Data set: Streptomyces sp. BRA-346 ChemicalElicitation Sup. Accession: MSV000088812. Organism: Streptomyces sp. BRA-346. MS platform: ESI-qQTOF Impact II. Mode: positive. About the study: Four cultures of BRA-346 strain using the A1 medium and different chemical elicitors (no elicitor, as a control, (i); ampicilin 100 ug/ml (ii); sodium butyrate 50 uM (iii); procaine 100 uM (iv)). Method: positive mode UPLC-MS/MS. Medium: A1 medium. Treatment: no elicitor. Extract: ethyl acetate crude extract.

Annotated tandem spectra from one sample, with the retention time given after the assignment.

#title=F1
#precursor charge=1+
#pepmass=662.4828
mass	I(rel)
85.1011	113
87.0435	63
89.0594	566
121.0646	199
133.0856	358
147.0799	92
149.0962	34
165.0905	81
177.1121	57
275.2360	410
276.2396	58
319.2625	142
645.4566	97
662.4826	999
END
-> Ion C35H68NO10+, likely [M+NH4]+ of C35H64O10; structure open. Class: Phenol ethers. Estimated probability 0.99. Retention 10.67 min.
Chance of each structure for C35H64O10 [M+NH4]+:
- CCCCCCCCCCCc1ccc(OCCOCCOCCOCCOCCOCCOCCOCCOCCO)cc1 (in silico), p=0.17
- CCCCCCCCCc1ccc(CCOCCOCCOCCOCCOCCOCCOCCOCCOCCO)cc1, p=0.03
- not listed, p=0.80
Fragment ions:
- 85.1011 C6H13+
- 87.0435 C4H7O2+
- 121.0646 C8H9O+
- 147.0799 C10H11O+
- 149.0962 C10H13O+
- 165.0905 C10H13O2+
- 319.2625 C21H35O2+
- 645.4566 C35H65O10+ (loss of NH3)
- 662.4826 C35H68NO10+ (precursor)

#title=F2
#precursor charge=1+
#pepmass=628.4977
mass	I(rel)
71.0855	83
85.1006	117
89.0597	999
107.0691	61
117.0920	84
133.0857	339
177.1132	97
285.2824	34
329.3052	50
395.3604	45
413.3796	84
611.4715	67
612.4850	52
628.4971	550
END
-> Ion C32H70NO10+, likely [M+NH4]+ of C32H66O10; structure open. Class: Organooxygen compounds. Estimated probability 0.95. Retention 11.17 min.
Chance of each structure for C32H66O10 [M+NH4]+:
- CCCCCCCCCCCCCCOCCOCCOCCOCCOCCOCCOCCOCCOCCO, p=0.50
- not listed, p=0.50
Fragment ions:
- 71.0855 C5H11+
- 85.1006 C6H13+
- 89.0597 C4H9O2+
- 133.0857 C6H13O3+
- 329.3052 C20H41O3+
- 611.4715 C32H67O10+ (loss of NH3)
- 628.4971 C32H70NO10+ (precursor)

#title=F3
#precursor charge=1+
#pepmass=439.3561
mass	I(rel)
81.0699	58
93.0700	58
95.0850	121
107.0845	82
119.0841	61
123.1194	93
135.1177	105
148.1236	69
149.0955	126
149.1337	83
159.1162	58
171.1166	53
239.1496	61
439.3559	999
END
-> The ion is C30H47O2+. Estimated probability 0.98. Retention 12.20 min.
Fragment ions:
- 81.0699 C6H9+
- 93.0700 C7H9+
- 95.0850 C7H11+
- 135.1177 C10H15+
- 149.0955 C10H13O+
- 159.1162 C12H15+
- 171.1166 C13H15+
- 439.3559 C30H47O2+ (precursor)

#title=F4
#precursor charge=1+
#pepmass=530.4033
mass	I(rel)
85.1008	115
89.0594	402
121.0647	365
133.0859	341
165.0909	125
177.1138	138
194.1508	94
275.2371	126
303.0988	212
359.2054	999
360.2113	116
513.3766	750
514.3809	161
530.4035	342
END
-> Ion C29H56NO7+, likely [M+NH4]+ of C29H52O7; structure open. Estimated probability 0.98. Retention 10.68 min.
Chance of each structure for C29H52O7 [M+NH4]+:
- CCCCCCCCCCCc1ccc(OCCOCCOCCOCCOCCOCCO)cc1 (in silico), p=0.13
- CCCCCCCCC(C)(C)c1ccc(OCCOCCOCCOCCOCCOCCO)cc1 (in silico), p=0.06
- not listed, p=0.81
Fragment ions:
- 85.1008 C6H13+
- 121.0647 C8H9O+
- 165.0909 C10H13O2+
- 275.2371 C19H31O+
- 359.2054 C18H31O7+ (loss of C11H25N)
- 530.4035 C29H56NO7+ (precursor)

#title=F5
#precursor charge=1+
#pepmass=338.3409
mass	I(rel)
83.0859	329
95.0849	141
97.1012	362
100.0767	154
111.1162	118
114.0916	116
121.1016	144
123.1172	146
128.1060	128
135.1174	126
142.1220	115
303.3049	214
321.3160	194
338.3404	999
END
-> Ion C22H44NO+, likely [M+H]+ of C22H43NO; structure open. Class: Fatty Acyls. Estimated probability 0.96. Retention 12.36 min.
Fragment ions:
- 83.0859 C6H11+
- 95.0849 C7H11+
- 97.1012 C7H13+
- 111.1162 C8H15+
- 114.0916 C6H12NO+
- 121.1016 C9H13+
- 123.1172 C9H15+
- 128.1060 C7H14NO+
- 135.1174 C10H15+
- 142.1220 C8H16NO+ (loss of C14H28)
- 303.3049 C22H39+ (loss of H2O + NH3)
- 321.3160 C22H41O+ (loss of NH3)
- 338.3404 C22H44NO+ (precursor)

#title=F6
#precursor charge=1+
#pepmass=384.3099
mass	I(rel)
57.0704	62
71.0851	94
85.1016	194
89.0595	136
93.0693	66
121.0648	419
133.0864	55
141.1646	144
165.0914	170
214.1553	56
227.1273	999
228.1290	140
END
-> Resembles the [M+NH4]+ spectrum of MG 18:3 (m/z 370.2952); the precursor differs by +CH2. So [M+NH4]+ of C22H38O4. The scaffold is a hypothesis. Retention 10.56 min.
Fragment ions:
- 57.0704 C4H9+
- 71.0851 C5H11+
- 85.1016 C6H13+
- 93.0693 C7H9+
- 121.0648 C8H9O+
- 165.0914 C10H13O2+
- 227.1273 C12H19O4+ (loss of C10H23N)

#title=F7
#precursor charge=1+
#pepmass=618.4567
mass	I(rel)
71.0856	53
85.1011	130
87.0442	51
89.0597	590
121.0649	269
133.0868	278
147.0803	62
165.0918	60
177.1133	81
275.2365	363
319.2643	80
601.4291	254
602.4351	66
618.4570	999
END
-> Ion C33H64NO9+, likely [M+NH4]+ of C33H60O9; structure open. Class: Phenol ethers. Estimated probability 0.99. Retention 10.65 min.
Chance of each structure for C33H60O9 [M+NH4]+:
- CCCCCCCCCCCc1ccc(OCCOCCOCCOCCOCCOCCOCCOCCO)cc1 (in silico), p=0.19
- not listed, p=0.81
Fragment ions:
- 71.0856 C5H11+
- 85.1011 C6H13+
- 87.0442 C4H7O2+
- 121.0649 C8H9O+
- 147.0803 C10H11O+
- 165.0918 C10H13O2+
- 275.2365 C19H31O+
- 319.2643 C21H35O2+
- 601.4291 C33H61O9+ (loss of NH3)
- 618.4570 C33H64NO9+ (precursor)

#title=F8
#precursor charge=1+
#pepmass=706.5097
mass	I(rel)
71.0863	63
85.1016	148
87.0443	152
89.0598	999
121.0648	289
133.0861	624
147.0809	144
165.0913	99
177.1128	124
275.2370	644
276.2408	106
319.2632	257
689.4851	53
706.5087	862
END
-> Ion C37H72NO11+, likely [M+NH4]+ of C37H68O11; structure open. Estimated probability 0.94. Retention 10.65 min.
Chance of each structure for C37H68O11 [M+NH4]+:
- CCCCCCCCCCCc1ccc(OCCOCCOCCOCCOCCOCCOCCOCCOCCOCCO)cc1 (in silico), p=0.15
- not listed, p=0.85
Fragment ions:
- 71.0863 C5H11+
- 85.1016 C6H13+
- 87.0443 C4H7O2+
- 121.0648 C8H9O+
- 147.0809 C10H11O+
- 165.0913 C10H13O2+
- 275.2370 C19H31O+
- 319.2632 C21H35O2+
- 689.4851 C37H69O11+ (loss of NH3)
- 706.5087 C37H72NO11+ (precursor)

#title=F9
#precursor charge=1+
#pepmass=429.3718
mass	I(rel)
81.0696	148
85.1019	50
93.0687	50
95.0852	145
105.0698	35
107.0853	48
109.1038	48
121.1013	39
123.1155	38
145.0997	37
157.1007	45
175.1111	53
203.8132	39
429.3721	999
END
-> The ion is C29H49O2+. Estimated probability 0.97. Retention 13.14 min.
Fragment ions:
- 81.0696 C6H9+
- 85.1019 C6H13+
- 95.0852 C7H11+
- 105.0698 C8H9+
- 107.0853 C8H11+
- 121.1013 C9H13+
- 157.1007 C12H13+
- 175.1111 C12H15O+
- 429.3721 C29H49O2+ (precursor)

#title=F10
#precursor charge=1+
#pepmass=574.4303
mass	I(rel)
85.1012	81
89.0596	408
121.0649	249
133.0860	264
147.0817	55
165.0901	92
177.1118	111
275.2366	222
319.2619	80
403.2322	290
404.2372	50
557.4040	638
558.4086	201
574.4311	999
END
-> Ion C31H60NO8+, likely [M+NH4]+ of C31H56O8; structure open. Estimated probability 0.97. Retention 10.66 min.
Chance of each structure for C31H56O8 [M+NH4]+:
- CCCCCCCCCCCc1ccc(OCCOCCOCCOCCOCCOCCOCCO)cc1 (in silico), p=0.15
- not listed, p=0.85
Fragment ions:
- 85.1012 C6H13+
- 121.0649 C8H9O+
- 165.0901 C10H13O2+
- 275.2366 C19H31O+
- 403.2322 C20H35O8+ (loss of C11H25N)
- 557.4040 C31H57O8+ (loss of NH3)
- 574.4311 C31H60NO8+ (precursor)

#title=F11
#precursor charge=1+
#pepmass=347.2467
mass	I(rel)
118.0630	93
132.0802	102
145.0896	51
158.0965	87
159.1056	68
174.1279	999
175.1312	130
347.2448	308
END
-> The ion is C24H31N2+. Possibly formed in the source. Estimated probability 0.96. Retention 11.64 min.
Fragment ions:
- 132.0802 C9H10N+
- 158.0965 C11H12N+ (loss of C13H19N)
- 174.1279 C12H16N+ (loss of C12H15N)
- 347.2448 C24H31N2+ (precursor)
